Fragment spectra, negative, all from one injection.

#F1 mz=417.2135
59.0139:100[C2H3O2-] 71.0139:31[C3H3O2-] 73.0295:31[C3H5O2-] 83.0141:9[C4H3O2-] 85.0296:11[C4H5O2-] 87.0088:3 89.0246:13[C3H5O3-] 95.0137:2 99.0088:2 101.0246:24[C4H5O3-] 113.0247:11[C5H5O3-] 119.0350:4[C4H7O4-] 161.0460:2 195.1392:17[C12H19O2-] 213.1501:10[C12H21O3-] 301.2024:4 357.1922:20[C18H29O7- (loss of C2H4O2)] 375.2028:40[C18H31O8- (loss of C2H2O)] 376.2066:3 417.2135:92[C20H33O9- precursor]
ID: Ion formula C20H33O9-; adduct and structure open. Class: Fatty Acyls. (p = 1.00). CE 27.5.

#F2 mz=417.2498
55.0188:6[C3H3O-] 57.0345:5[C3H5O-] 59.0138:78[C2H3O2-] 69.0561:3 71.0139:100[C3H3O2-] 73.0295:27[C3H5O2-] 83.0139:11[C4H3O2-] 85.0296:38[C4H5O2-] 87.0088:3 89.0245:37[C3H5O3-] 95.0140:7[C5H3O2-] 99.0088:9[C4H3O3-] 101.0245:69[C4H5O3-] 113.0246:42[C5H5O3-] 119.0351:16[C4H7O4-] 125.0245:3 143.0352:5[C6H7O4-] 159.0301:9[C6H7O5-] 161.0457:47[C6H9O5-] 179.0560:4[C6H11O6-] 255.1965:3 417.2498:38[C21H37O8- precursor]
ID: Ion formula C21H37O8-; adduct and structure open. Class: Prenol lipids. (p = 1.00). CE 27.5.

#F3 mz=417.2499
55.0188:8[C3H3O-] 57.0345:6[C3H5O-] 59.0138:88[C2H3O2-] 71.0139:100[C3H3O2-] 73.0295:26[C3H5O2-] 83.0139:12[C4H3O2-] 85.0296:42[C4H5O2-] 87.0087:4 89.0245:38[C3H5O3-] 95.0140:9[C5H3O2-] 99.0088:9[C4H3O3-] 101.0245:69[C4H5O3-] 113.0246:41[C5H5O3-] 119.0352:15[C4H7O4-] 125.0246:2 143.0351:6[C6H7O4-] 159.0300:9[C6H7O5-] 161.0457:47[C6H9O5-] 179.0562:5[C6H11O6-] 255.1963:3 417.2498:37[C21H37O8- precursor]
ID: Ion formula C21H37O8-; adduct and structure open. Class: Prenol lipids. (p = 1.00). CE 27.5.

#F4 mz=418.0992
59.0138:5[C2H3O2-] 61.9883:100 85.0296:5[C4H5O2-]
ID: Level 4: C16H20NO12-. CE 27.5.

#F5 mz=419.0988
59.0139:5[C2H3O2-] 71.0139:22[C3H3O2-] 83.0139:4[C4H3O2-] 85.0296:5[C4H5O2-] 115.0038:10[C4H3O4-] 149.0609:15[C9H9O2-] 157.0662:4 160.0535:6 171.0809:3 173.0609:4 199.0763:3 201.0557:7[C12H9O3-] 215.0716:5[C13H11O3-] 216.0795:6 226.0635:5 227.0715:5[C14H11O3-] 229.0507:20[C13H9O4-] 244.0742:68[C14H12O4-•] 245.0772:6 288.0645:5 303.0876:100[C16H15O6-] 304.0912:8
ID: Ion C20H19O10-, likely [M-H]- of C20H20O10; structure open. (p = 0.75). CE 27.5.

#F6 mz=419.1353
55.0188:4 57.0345:11[C3H5O-] 59.0138:23[C2H3O2-] 71.0138:10[C3H3O2-] 73.0294:3 83.0139:4[C4H3O2-] 85.0296:100[C4H5O2-] 86.0330:3 101.0245:5[C4H5O3-] 108.0219:25[C6H4O2-•] 109.0295:4 113.0244:4[C5H5O3-] 129.0195:7[C5H5O4-] 147.0302:8[C5H7O5-] 191.0199:32[C6H7O7-] 209.0308:4 215.0715:36[C13H11O3-] 216.0743:3 359.1139:37[C19H19O7- (loss of C2H4O2)] 360.1180:4 377.1245:38[C19H21O8- (loss of C2H2O)] 378.1269:4
ID: Ion formula C21H23O9-; adduct and structure open. (p = 0.97). CE 27.5.

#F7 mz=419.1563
59.0138:100[C2H3O2-] 62.0912:9 71.0139:24[C3H3O2-] 85.0296:19[C4H5O2-] 87.0088:19[C3H3O3-] 101.0247:20[C4H5O3-] 135.0456:15[C8H7O2-] 169.0321:11 171.1027:13[C9H15O3-] 179.0349:14[C9H7O4-] 257.0817:12[C15H13O4-] 315.1432:18 333.1559:39[C15H25O8- (loss of C3H2O3)] 375.1667:84[C17H27O9- (loss of CO2)] 381.4298:10
ID: Ion formula C18H27O11-; adduct and structure open. (p = 0.97). CE 27.5.

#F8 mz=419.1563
59.0138:100[C2H3O2-] 62.0912:9 71.0139:24[C3H3O2-] 85.0296:19[C4H5O2-] 87.0088:19[C3H3O3-] 101.0247:20[C4H5O3-] 135.0456:15[C8H7O2-] 169.0321:11 171.1027:13[C9H15O3-] 179.0349:14[C9H7O4-] 257.0817:12[C15H13O4-] 315.1432:18 333.1559:39[C15H25O8- (loss of C3H2O3)] 375.1667:84[C17H27O9- (loss of CO2)] 381.4298:10
ID: Ion formula C18H27O11-; adduct and structure open. (p = 0.97). CE 27.5.

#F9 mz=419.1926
59.0138:100[C2H3O2-] 73.0296:3 155.1080:16[C9H15O2-]
ID: Ion formula C19H31O10-; adduct and structure open. (p = 1.00). CE 27.5.

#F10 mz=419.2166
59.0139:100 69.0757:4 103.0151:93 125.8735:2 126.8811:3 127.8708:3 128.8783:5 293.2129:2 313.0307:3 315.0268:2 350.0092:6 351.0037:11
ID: Not annotated. CE 27.5.

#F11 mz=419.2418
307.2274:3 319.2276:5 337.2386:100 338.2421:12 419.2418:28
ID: Unknown. CE 27.5.

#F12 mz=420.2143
58.0298:9[C2H4NO-] 72.0092:3 73.0407:7[C2H5N2O-] 91.0554:8[C7H7-] 98.0248:3 115.0514:5[C4H7N2O2-] 129.1035:15[C6H13N2O-] 147.0453:15[C9H7O2-] 152.0718:9[C8H10NO2-] 164.0718:40[C9H10NO2-] 168.1144:17[C8H14N3O-] 186.1248:33[C8H16N3O2-] 210.1249:20[C10H16N3O2-] 211.1097:4 228.1350:3 233.1663:10[C14H21N2O-] 277.1555:6[C15H21N2O3-] 290.1874:9[C16H24N3O2-] 332.1978:4[C18H26N3O3- (loss of C3H4O3)] 376.1878:100[C19H26N3O5- (loss of C2H4O)] 377.1913:12 420.2140:15[C21H30N3O6- precursor]
ID: Ion C21H30N3O6-, likely [M-H]- of C21H31N3O6; structure open. (p = 1.00). CE 27.5.
Structure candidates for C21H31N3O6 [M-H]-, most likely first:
- 11% CC(=O)NC(C(=O)NC(CC(C)C)C(=O)NC(Cc1ccccc1)C(=O)O)C(C)O (in silico)
- 5% CCC(C)C(NC(=O)C(NC(C)=O)C(C)O)C(=O)NC(Cc1ccccc1)C(=O)O (in silico)
- 84% not listed

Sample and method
Organism listed for the study: Leonurus japonicus
Mass spectrometer: Q Exactive
Project: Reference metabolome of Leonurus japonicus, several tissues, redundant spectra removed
